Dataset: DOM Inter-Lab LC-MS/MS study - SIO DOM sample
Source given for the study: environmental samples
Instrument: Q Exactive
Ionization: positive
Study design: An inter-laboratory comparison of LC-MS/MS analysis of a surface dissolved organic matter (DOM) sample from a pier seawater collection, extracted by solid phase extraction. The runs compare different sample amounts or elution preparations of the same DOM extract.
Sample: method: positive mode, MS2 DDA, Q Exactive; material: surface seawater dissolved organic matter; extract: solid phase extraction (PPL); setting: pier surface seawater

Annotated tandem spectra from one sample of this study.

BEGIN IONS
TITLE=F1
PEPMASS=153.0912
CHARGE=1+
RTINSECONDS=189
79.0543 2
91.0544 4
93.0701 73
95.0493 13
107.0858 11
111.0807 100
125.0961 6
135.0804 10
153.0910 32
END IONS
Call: Ion formula C9H13O2+; adduct and structure open. Confidence 1.00.
Peaks: 153.0910 C9H13O2+ (precursor); 135.0804 C9H11O+ (H2O lost); 111.0807 C7H11O+ (C2H2O lost); 107.0858 C8H11+ (CH2O2 lost); 95.0493 C6H7O+ (C3H6O lost); 93.0701 C7H9+ (C2H4O2 lost); 91.0544 C7H7+ (C2H6O2 lost)

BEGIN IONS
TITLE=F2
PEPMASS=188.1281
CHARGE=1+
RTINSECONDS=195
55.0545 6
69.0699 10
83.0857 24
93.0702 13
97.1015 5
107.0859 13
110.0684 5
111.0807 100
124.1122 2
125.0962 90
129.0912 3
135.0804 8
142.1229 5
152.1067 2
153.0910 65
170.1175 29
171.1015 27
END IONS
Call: Ion formula C9H18NO3+; adduct and structure open. Confidence 1.00.
Peaks: 171.1015 C9H15O3+ (NH3 lost); 170.1175 C9H16NO2+ (H2O lost); 153.0910 C9H13O2+ (H2O + NH3 lost); 135.0804 C9H11O+ (2 H2O + NH3 lost); 111.0807 C7H11O+ (C2H7NO2 lost); 107.0859 C8H11+ (CH7NO3 lost); 97.1015 C7H13+ (C2H5NO3 lost); 93.0702 C7H9+ (C2H9NO3 lost); 83.0857 C6H11+; 69.0699 C5H9+; 55.0545 C4H7+

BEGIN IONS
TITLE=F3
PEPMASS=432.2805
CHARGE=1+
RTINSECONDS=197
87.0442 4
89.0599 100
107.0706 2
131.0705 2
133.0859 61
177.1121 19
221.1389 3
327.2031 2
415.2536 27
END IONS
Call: [M+NH4]+ of C18H38O10: Nonaethylene glycol, OCCOCCOCCOCCOCCOCCOCCOCCOCCO, or an isomer much like it. Class: Organooxygen compounds. Confidence 0.94.
Chance of each structure for C18H38O10 [M+NH4]+: Nonaethylene glycol, OCCOCCOCCOCCOCCOCCOCCOCCOCCO (0.44); not listed (0.56)
Peaks: 415.2536 C18H39O10+ (NH3 lost); 177.1121 C8H17O4+; 133.0859 C6H13O3+; 89.0599 C4H9O2+; 87.0442 C4H7O2+

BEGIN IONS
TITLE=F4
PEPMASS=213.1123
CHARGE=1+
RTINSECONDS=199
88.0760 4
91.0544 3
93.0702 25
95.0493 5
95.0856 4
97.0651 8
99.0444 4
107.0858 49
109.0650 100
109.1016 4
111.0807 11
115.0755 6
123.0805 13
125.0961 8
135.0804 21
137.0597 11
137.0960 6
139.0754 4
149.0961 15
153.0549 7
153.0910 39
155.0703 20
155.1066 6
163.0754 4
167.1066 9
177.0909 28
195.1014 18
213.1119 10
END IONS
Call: Ion formula C11H17O4+; adduct and structure open. Confidence 1.00.
Peaks: 213.1119 C11H17O4+ (precursor); 195.1014 C11H15O3+ (H2O lost); 177.0909 C11H13O2+ (2 H2O lost); 167.1066 C10H15O2+ (CH2O2 lost); 163.0754 C10H11O2+ (CH6O2 lost); 155.1066 C9H15O2+ (C2H2O2 lost); 155.0703 C8H11O3+ (C3H6O lost); 153.0910 C9H13O2+ (C2H4O2 lost); 153.0549 C8H9O3+ (C3H8O lost); 149.0961 C10H13O+ (CH2O2 + H2O lost); 137.0597 C8H9O2+ (C3H8O2 lost); 135.0804 C9H11O+ (C2H6O3 lost); 115.0755 C6H11O2+ (C5H6O2 lost); 111.0807 C7H11O+; 109.0650 C7H9O+; 107.0858 C8H11+; 97.0651 C6H9O+; 95.0856 C7H11+; 95.0493 C6H7O+; 93.0702 C7H9+

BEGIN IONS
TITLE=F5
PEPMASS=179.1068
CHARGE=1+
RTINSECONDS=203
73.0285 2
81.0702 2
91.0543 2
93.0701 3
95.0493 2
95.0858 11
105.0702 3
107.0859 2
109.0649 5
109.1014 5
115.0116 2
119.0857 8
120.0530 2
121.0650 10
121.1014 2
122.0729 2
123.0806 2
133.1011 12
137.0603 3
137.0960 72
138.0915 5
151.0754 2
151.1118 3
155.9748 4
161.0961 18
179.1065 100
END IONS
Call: Ion formula C11H15O2+; adduct and structure open. Confidence 1.00.
Peaks: 179.1065 C11H15O2+ (precursor); 161.0961 C11H13O+ (H2O lost); 137.0603 C8H9O2+ (C3H6 lost); 133.1011 C10H13+ (CH2O2 lost); 121.0650 C8H9O+ (C3H6O lost); 119.0857 C9H11+ (C2H4O2 lost); 109.1014 C8H13+ (C3H2O2 lost); 109.0649 C7H9O+ (C4H6O lost); 105.0702 C8H9+ (C3H6O2 lost); 95.0858 C7H11+ (C4H4O2 lost); 93.0701 C7H9+ (C4H6O2 lost)

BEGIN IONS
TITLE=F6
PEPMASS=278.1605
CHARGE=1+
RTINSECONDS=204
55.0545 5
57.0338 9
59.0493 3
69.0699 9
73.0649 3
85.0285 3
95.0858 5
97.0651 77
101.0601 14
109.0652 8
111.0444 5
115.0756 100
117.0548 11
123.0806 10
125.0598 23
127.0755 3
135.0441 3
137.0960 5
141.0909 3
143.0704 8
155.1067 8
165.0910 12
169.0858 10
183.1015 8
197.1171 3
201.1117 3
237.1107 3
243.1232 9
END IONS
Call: Likely formula C12H20O6 ([M+NH4]+, ion C12H24NO6+). Confidence 0.91.
Peaks: 243.1232 C12H19O5+ (H2O + NH3 lost); 183.1015 C10H15O3+ (C2H9NO3 lost); 165.0910 C10H13O2+; 155.1067 C9H15O2+; 143.0704 C7H11O3+; 117.0548 C5H9O3+; 115.0756 C6H11O2+; 111.0444 C6H7O2+; 109.0652 C7H9O+; 101.0601 C5H9O2+; 97.0651 C6H9O+; 95.0858 C7H11+; 69.0699 C5H9+; 57.0338 C3H5O+; 55.0545 C4H7+

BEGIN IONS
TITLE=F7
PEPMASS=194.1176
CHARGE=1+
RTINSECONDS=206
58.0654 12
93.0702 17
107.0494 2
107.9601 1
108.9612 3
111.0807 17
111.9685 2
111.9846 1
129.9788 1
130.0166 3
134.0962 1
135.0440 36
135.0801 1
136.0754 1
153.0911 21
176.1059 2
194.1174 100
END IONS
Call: Ion formula C11H16NO2+; adduct and structure open. Confidence 0.97.
Peaks: 194.1174 C11H16NO2+ (precursor); 153.0911 C9H13O2+ (C2H3N lost); 135.0440 C8H7O2+ (C3H9N lost); 111.0807 C7H11O+ (C4H5NO lost); 107.0494 C7H7O+ (C4H9NO lost); 93.0702 C7H9+; 58.0654 C3H8N+

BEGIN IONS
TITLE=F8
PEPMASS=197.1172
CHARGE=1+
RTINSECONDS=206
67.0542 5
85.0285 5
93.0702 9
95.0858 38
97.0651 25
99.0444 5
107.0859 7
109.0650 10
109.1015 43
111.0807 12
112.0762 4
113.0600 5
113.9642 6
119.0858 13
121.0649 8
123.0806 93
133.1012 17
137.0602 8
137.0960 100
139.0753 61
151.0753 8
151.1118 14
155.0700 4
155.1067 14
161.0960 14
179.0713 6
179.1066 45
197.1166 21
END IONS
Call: Ion formula C11H17O3+; adduct and structure open. Confidence 0.99.
Peaks: 197.1166 C11H17O3+ (precursor); 179.1066 C11H15O2+ (H2O lost); 161.0960 C11H13O+ (2 H2O lost); 155.1067 C9H15O2+ (C2H2O lost); 155.0700 C8H11O3+ (C3H6 lost); 151.1118 C10H15O+ (CH2O2 lost); 151.0753 C9H11O2+ (C2H6O lost); 137.0602 C8H9O2+ (C3H8O lost); 133.1012 C10H13+ (CH2O2 + H2O lost); 121.0649 C8H9O+ (C3H8O2 lost); 119.0858 C9H11+ (C2H6O3 lost); 113.0600 C6H9O2+ (C5H8O lost); 111.0807 C7H11O+ (C4H6O2 lost); 109.1015 C8H13+ (C3H4O3 lost); 109.0650 C7H9O+ (C4H8O2 lost); 107.0859 C8H11+ (C3H6O3 lost); 99.0444 C5H7O2+ (C6H10O lost); 97.0651 C6H9O+; 95.0858 C7H11+; 93.0702 C7H9+; 85.0285 C4H5O2+; 67.0542 C5H7+
